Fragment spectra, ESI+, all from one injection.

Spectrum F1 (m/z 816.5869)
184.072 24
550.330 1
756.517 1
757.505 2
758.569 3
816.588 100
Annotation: ether phosphatidylcholine; PC O-40:8; C48H82NO7P; [M+H]+. Retention 6.7 min.
Assigned peaks: 184.072 C5H15NO4P+; 816.588 C48H83NO7P+ (precursor)

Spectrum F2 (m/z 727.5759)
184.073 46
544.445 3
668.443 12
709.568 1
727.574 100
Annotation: [M+H]+ of SM 36:3;O2, C41H79N2O6P (rule-based lipid annotation). Retention 5.5 min.
Assigned peaks: 184.073 C5H15NO4P+; 727.574 C41H80N2O6P+ (precursor)

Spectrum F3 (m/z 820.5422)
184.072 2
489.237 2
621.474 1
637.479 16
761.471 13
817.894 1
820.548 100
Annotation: Ion C44H80NNaO9P+, likely [M+Na]+ of C44H80NO9P; structure open. Class: Glycerophospholipids. Estimated probability 0.90. Retention 5.5 min.
Assigned peaks: 489.237 C25H39NaO6P+; 761.471 C41H71NaO9P+; 820.548 C44H80NNaO9P+ (precursor)

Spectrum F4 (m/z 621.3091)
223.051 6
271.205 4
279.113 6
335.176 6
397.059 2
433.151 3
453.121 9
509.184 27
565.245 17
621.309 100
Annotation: Ion C33H51O7P2+, likely [M+H]+ of C33H50O7P2; structure open. Estimated probability 0.95. Retention 4.6 min.
Assigned peaks: 271.205 C19H27O+; 397.059 C17H19O7P2+; 433.151 C19H31O7P2+; 453.121 C21H27O7P2+; 509.184 C25H35O7P2+; 565.245 C29H43O7P2+; 621.309 C33H51O7P2+ (precursor)
Possible structures for C33H50O7P2 [M+H]+ (probability): 0.30 CC(C)(C)c1ccc(OP2OCC3(CO2)COP(=O)(Oc2ccc(C(C)(C)C)cc2C(C)(C)C)OC3)c(C(C)(C)C)c1; 0.04 CC(C)(C)c1ccc(OP2(=O)OCC3(CO2)COP(=O)(c2ccc(C(C)(C)C)cc2C(C)(C)C)OC3)c(C(C)(C)C)c1 (in silico); 0.66 something else

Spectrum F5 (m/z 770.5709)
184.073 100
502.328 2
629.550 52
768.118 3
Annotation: The ion is C43H81NO8P+. Class: Glycerophospholipids. Estimated probability 0.97. Retention 7.3 min.
Assigned peaks: 184.073 C5H15NO4P+; 629.550 C41H73O4+

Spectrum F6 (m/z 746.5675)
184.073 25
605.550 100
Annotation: The ion is C41H81NO8P+. Estimated probability 0.98. Retention 7.5 min.
Assigned peaks: 184.073 C5H15NO4P+; 605.550 C39H73O4+

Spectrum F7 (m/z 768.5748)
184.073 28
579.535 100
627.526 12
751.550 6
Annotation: The ion is C40H83NO10P+. Estimated probability 0.99. Retention 6.4 min.
Assigned peaks: 184.073 C5H15NO4P+; 579.535 C37H71O4+; 751.550 C40H80O10P+

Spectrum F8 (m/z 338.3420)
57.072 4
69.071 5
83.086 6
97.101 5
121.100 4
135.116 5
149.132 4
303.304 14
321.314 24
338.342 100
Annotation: Lipid FA 22:1 amide (C22H43NO, [M+H]+), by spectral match. Double-bond position and branching are not determined. Retention 4.5 min.
Assigned peaks: 83.086 C6H11+; 97.101 C7H13+; 121.100 C9H13+; 135.116 C10H15+; 149.132 C11H17+; 303.304 C22H39+; 321.314 C22H41O+; 338.342 C22H44NO+ (precursor)

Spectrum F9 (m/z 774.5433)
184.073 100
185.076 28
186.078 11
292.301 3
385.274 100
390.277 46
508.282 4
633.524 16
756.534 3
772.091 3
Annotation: The ion is C45H77NO7P+. Estimated probability 0.99. Retention 6.7 min.
Assigned peaks: 184.073 C5H15NO4P+; 385.274 C25H37O3+; 633.524 C43H69O3+

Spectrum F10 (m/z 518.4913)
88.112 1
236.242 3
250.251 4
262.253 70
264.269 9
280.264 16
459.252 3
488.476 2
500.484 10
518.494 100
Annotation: The ion is C34H64NO2+. Estimated probability 1.00. Retention 5.4 min.
Assigned peaks: 250.251 C17H32N+; 262.253 C18H32N+; 264.269 C18H34N+; 280.264 C18H34NO+; 500.484 C34H62NO+; 518.494 C34H64NO2+ (precursor)

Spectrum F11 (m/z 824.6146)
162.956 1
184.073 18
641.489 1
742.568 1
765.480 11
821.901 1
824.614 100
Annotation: The ion is C47H87NO8P+. Estimated probability 0.99. Retention 7.1 min.
Assigned peaks: 184.073 C5H15NO4P+; 824.614 C47H87NO8P+ (precursor)

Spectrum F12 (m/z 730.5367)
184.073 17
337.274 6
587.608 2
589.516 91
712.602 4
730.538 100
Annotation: The ion is C40H77NO8P+. Estimated probability 0.98. Retention 6.8 min.
Assigned peaks: 184.073 C5H15NO4P+; 337.274 C21H37O3+; 589.516 C38H69O4+; 730.538 C40H77NO8P+ (precursor)

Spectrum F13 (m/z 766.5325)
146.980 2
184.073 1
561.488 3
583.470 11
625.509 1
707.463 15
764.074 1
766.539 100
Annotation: The ion is C41H78NNaO8P+. Estimated probability 0.98. Retention 6.1 min.
Assigned peaks: 146.980 C2H5NaO4P+; 707.463 C38H69NaO8P+; 766.539 C41H78NNaO8P+ (precursor)

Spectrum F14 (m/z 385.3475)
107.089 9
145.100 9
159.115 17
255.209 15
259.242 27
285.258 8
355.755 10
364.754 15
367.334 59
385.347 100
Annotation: The ion is C27H45O+. Estimated probability 1.00. Retention 5.6 min.
Assigned peaks: 145.100 C11H13+; 159.115 C12H15+; 255.209 C19H27+; 259.242 C19H31+; 285.258 C21H33+; 367.334 C27H43+; 385.347 C27H45O+ (precursor)
Possible structures for C27H44O [M+H]+ (probability): 0.08 Vitamin D3, C=C1CCC(O)CC1=CC=C1CCCC2(C)C1CCC2C(C)CCCC(C)C; 0.05 Previtamin D3, CC1=C(C=CC2=CCCC3(C)C2CCC3C(C)CCCC(C)C)CC(O)CC1; 0.87 something else

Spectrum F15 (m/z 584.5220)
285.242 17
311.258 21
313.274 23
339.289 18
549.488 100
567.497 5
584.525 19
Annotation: Level 3: DG 32:1 | C35H66O5 | [M+NH4]+. Retention 7.5 min.
Assigned peaks: 285.242 C17H33O3+; 311.258 C19H35O3+; 313.274 C19H37O3+; 339.289 C21H39O3+; 549.488 C35H65O4+; 567.497 C35H67O5+; 584.525 C35H70NO5+ (precursor)

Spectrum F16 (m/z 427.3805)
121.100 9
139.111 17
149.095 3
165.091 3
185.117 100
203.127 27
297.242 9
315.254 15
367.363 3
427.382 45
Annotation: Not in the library, but it fragments like Di(2-ethylhexyl) adipate (CCCCC(CC)COC(=O)CCCCC(=O)OCC(CC)CCCC) offset by +56.0626 = +C4H8. 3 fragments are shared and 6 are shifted. Formula C26H50O4, [M+H]+. Treat the relationship as a lead only. Retention 5.7 min.
Assigned peaks: 185.117 C10H17O3+; 203.127 C10H19O4+; 297.242 C18H33O3+; 315.254 C18H35O4+; 427.382 C26H51O4+ (precursor)

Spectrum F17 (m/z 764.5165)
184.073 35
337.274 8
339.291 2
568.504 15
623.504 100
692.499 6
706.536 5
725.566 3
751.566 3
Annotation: The ion is C43H75NO8P+. Estimated probability 0.99. Retention 6.1 min.
Assigned peaks: 184.073 C5H15NO4P+; 337.274 C21H37O3+; 623.504 C41H67O4+; 692.499 C40H71NO6P+

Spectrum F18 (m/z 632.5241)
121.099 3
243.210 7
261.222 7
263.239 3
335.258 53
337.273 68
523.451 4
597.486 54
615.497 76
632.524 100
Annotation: diacylglycerol; DG 18:2_18:3; C39H66O5; [M+NH4]+. Retention 6.9 min.
Assigned peaks: 243.210 C18H27+; 261.222 C18H29O+; 335.258 C21H35O3+; 337.273 C21H37O3+; 523.451 C36H59O2+; 597.486 C39H65O4+; 615.497 C39H67O5+; 632.524 C39H70NO5+ (precursor)

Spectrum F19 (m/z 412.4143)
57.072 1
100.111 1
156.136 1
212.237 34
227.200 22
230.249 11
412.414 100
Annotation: Ion C26H54NO2+, likely [M+H]+ of C26H53NO2; structure open. Estimated probability 1.00. Retention 5.8 min.
Assigned peaks: 212.237 C14H30N+; 227.200 C14H27O2+; 230.249 C14H32NO+; 412.414 C26H54NO2+ (precursor)
Possible structures for C26H53NO2 [M+H]+ (probability): 0.14 CCCCCCCCCCCCNCCOC(=O)CCCCCCCCCCC (in silico); 0.86 something else

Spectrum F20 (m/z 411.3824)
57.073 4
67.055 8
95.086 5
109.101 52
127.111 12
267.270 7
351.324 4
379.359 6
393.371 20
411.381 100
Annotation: The ion is C26H51O3+. Class: Fatty Acyls. Estimated probability 1.00. Retention 4.6 min.
Assigned peaks: 67.055 C5H7+; 95.086 C7H11+; 109.101 C8H13+; 127.111 C8H15O+; 351.324 C23H43O2+; 379.359 C25H47O2+; 393.371 C26H49O2+; 411.381 C26H51O3+ (precursor)

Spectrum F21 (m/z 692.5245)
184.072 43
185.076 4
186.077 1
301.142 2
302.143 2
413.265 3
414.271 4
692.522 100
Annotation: Level 3: PC 29:0 | C37H74NO8P | [M+H]+. Retention 5.8 min.
Assigned peaks: 184.072 C5H15NO4P+; 413.265 C19H42O7P+; 692.522 C37H75NO8P+ (precursor)

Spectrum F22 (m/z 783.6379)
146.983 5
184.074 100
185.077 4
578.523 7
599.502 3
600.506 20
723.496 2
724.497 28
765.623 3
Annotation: Ion C45H88N2O6P+, likely [M+H]+ of C45H87N2O6P; structure open. Estimated probability 0.98. Retention 6.8 min.
Assigned peaks: 578.523 C33H73NO4P+

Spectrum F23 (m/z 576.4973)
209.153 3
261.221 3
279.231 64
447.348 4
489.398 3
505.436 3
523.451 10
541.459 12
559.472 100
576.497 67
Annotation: Ion C36H66NO4+, likely [M+NH4]+ of C36H62O4; structure open. Estimated probability 0.97. Retention 4.0 min.
Assigned peaks: 279.231 C18H31O2+; 523.451 C36H59O2+; 541.459 C36H61O3+; 559.472 C36H63O4+; 576.497 C36H66NO4+ (precursor)

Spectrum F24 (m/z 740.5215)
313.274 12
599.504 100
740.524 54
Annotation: The ion is C41H75NO8P+. Class: Glycerophospholipids. Estimated probability 1.00. Retention 6.4 min.
Assigned peaks: 313.274 C19H37O3+; 599.504 C39H67O4+; 740.524 C41H75NO8P+ (precursor)

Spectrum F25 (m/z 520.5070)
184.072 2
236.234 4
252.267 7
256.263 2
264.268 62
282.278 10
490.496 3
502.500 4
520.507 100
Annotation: ceramide; Cer 18:1;O2/16:0; C34H67NO3; [M+H-H2O]+. Retention 5.7 min.
Assigned peaks: 252.267 C17H34N+; 264.268 C18H34N+; 282.278 C18H36NO+; 490.496 C33H64NO+; 502.500 C34H64NO+; 520.507 C34H66NO2+ (precursor)

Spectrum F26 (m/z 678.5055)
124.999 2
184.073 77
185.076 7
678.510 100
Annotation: Ion C36H73NO8P+, likely [M+H]+ of C36H72NO8P; structure open. Estimated probability 1.00. Retention 5.4 min.
Assigned peaks: 184.073 C5H15NO4P+; 678.510 C36H73NO8P+ (precursor)

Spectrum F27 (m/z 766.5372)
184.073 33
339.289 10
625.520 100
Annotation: The ion is C43H77NO8P+. Estimated probability 1.00. Retention 6.5 min.
Assigned peaks: 184.073 C5H15NO4P+; 339.289 C21H39O3+; 625.520 C41H69O4+

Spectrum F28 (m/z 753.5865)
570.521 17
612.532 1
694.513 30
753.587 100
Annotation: Lipid SM 36:1;O2 (C41H83N2O6P, [M+Na]+); chains and positions are not fixed. Estimated probability 0.95. Retention 6.6 min.
Assigned peaks: 694.513 C38H74NNaO6P+; 753.587 C41H83N2NaO6P+ (precursor)

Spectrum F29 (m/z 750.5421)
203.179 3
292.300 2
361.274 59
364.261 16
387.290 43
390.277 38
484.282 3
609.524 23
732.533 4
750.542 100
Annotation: Ion C43H77NO7P+, likely [M+H]+ of C43H76NO7P; structure open. Estimated probability 0.98. Retention 6.8 min.
Assigned peaks: 203.179 C15H23+; 292.300 C20H38N+; 361.274 C23H37O3+; 387.290 C25H39O3+; 484.282 C25H43NO6P+; 609.524 C41H69O3+; 732.533 C43H75NO6P+; 750.542 C43H77NO7P+ (precursor)

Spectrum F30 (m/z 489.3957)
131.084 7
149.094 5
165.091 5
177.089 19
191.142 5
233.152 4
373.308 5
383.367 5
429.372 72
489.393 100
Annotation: The ion is C31H53O4+. Estimated probability 0.98. Retention 5.7 min.
Assigned peaks: 131.084 C10H11+; 165.091 C10H13O2+; 177.089 C11H13O2+; 191.142 C13H19O+; 233.152 C15H21O2+; 373.308 C25H41O2+; 383.367 C28H47+; 429.372 C29H49O2+; 489.393 C31H53O4+ (precursor)

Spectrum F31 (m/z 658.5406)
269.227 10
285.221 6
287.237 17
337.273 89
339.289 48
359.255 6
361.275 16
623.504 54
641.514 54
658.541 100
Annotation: Lipid: DG 38:6 (C41H68O5, [M+NH4]+). Retention 7.3 min.
Assigned peaks: 269.227 C20H29+; 285.221 C20H29O+; 287.237 C20H31O+; 337.273 C21H37O3+; 339.289 C21H39O3+; 359.255 C23H35O3+; 361.275 C23H37O3+; 623.504 C41H67O4+; 641.514 C41H69O5+; 658.541 C41H72NO5+ (precursor)

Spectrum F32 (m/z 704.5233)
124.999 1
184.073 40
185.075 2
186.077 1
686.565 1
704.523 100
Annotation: Lipid: PC 30:1 (C38H74NO8P, [M+H]+). Retention 5.6 min.
Assigned peaks: 184.073 C5H15NO4P+; 704.523 C38H75NO8P+ (precursor)

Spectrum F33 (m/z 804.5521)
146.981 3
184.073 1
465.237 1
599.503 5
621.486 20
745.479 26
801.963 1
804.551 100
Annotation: Ion C44H80NNaO8P+, likely [M+Na]+ of C44H80NO8P; structure open. Estimated probability 0.92. Retention 6.1 min.
Assigned peaks: 146.981 C2H5NaO4P+; 745.479 C41H71NaO8P+; 804.551 C44H80NNaO8P+ (precursor)

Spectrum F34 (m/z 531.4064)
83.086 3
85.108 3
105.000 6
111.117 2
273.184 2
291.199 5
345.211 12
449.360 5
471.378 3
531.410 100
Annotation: Ion C30H59O5S+, likely [M+H]+ of C30H58O5S; structure open. Class: Carboxylic acids and derivatives. Estimated probability 0.87. Retention 5.6 min.
Assigned peaks: 83.086 C6H11+; 105.000 C3H5O2S+; 111.117 C8H15+; 273.184 C18H25O2+; 291.199 C15H31O3S+; 345.211 C18H33O4S+; 449.360 C28H49O4+; 531.410 C30H59O5S+ (precursor)
Possible structures for C30H58O5S [M+H]+ (probability): 0.14 CCCCCCCCCCCCOC(=O)CCSCCC(=O)OCCCCCCCCCCCCO (in silico); 0.13 Didodecyl 3,3'-sulphinylbispropionate, CCCCCCCCCCCCOC(=O)CC[S+]([O-])CCC(=O)OCCCCCCCCCCCC; 0.08 CCCCCCCCCCCCOC(=O)CCSCCC(=O)OCCCCCCC(O)CCCCC; 0.65 something else

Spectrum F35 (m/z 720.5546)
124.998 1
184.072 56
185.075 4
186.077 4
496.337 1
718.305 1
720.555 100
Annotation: PC 31:0, C39H78NO8P, [M+H]+; phosphatidylcholine by its class-specific fragments. Retention 6.3 min.
Assigned peaks: 184.072 C5H15NO4P+; 720.555 C39H79NO8P+ (precursor)

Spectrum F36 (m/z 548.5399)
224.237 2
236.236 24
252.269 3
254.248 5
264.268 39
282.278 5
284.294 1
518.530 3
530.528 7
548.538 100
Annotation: Level 3: Cer 36:1;O2 | C36H71NO3 | [M+H-H2O]+. Retention 7.5 min.
Assigned peaks: 224.237 C15H30N+; 236.236 C16H30N+; 252.269 C17H34N+; 254.248 C16H32NO+; 264.268 C18H34N+; 282.278 C18H36NO+; 518.530 C35H68NO+; 530.528 C36H68NO+; 548.538 C36H70NO2+ (precursor)

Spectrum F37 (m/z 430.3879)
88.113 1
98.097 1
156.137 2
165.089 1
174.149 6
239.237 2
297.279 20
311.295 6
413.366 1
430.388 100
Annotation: Ion C25H52NO4+, likely [M+H]+ of C25H51NO4; structure open. Estimated probability 0.93. Retention 4.0 min.
Assigned peaks: 98.097 C6H12N+; 174.149 C9H20NO2+; 239.237 C16H31O+; 297.279 C19H37O2+; 311.295 C20H39O2+; 430.388 C25H52NO4+ (precursor)
Possible structures for C25H51NO4 [M+H]+ (probability): 0.17 CCCCCCCCCCCCCCCC(=O)OC(C)CN(CC(C)O)CC(C)O (in silico); 0.83 something else

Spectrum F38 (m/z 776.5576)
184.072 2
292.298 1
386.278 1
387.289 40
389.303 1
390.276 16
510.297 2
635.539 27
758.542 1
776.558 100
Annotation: The ion is C45H79NO7P+. Estimated probability 0.99. Retention 6.8 min.
Assigned peaks: 184.072 C5H15NO4P+; 387.289 C25H39O3+; 510.297 C27H45NO6P+; 635.539 C43H71O3+; 776.558 C45H79NO7P+ (precursor)

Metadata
Source: Homo sapiens
Preparation in this study: Serum lipid extraction.
This injection: material: serum; method: LC-QTOF positive mode; clinical group: secondary progressive multiple sclerosis
Dataset: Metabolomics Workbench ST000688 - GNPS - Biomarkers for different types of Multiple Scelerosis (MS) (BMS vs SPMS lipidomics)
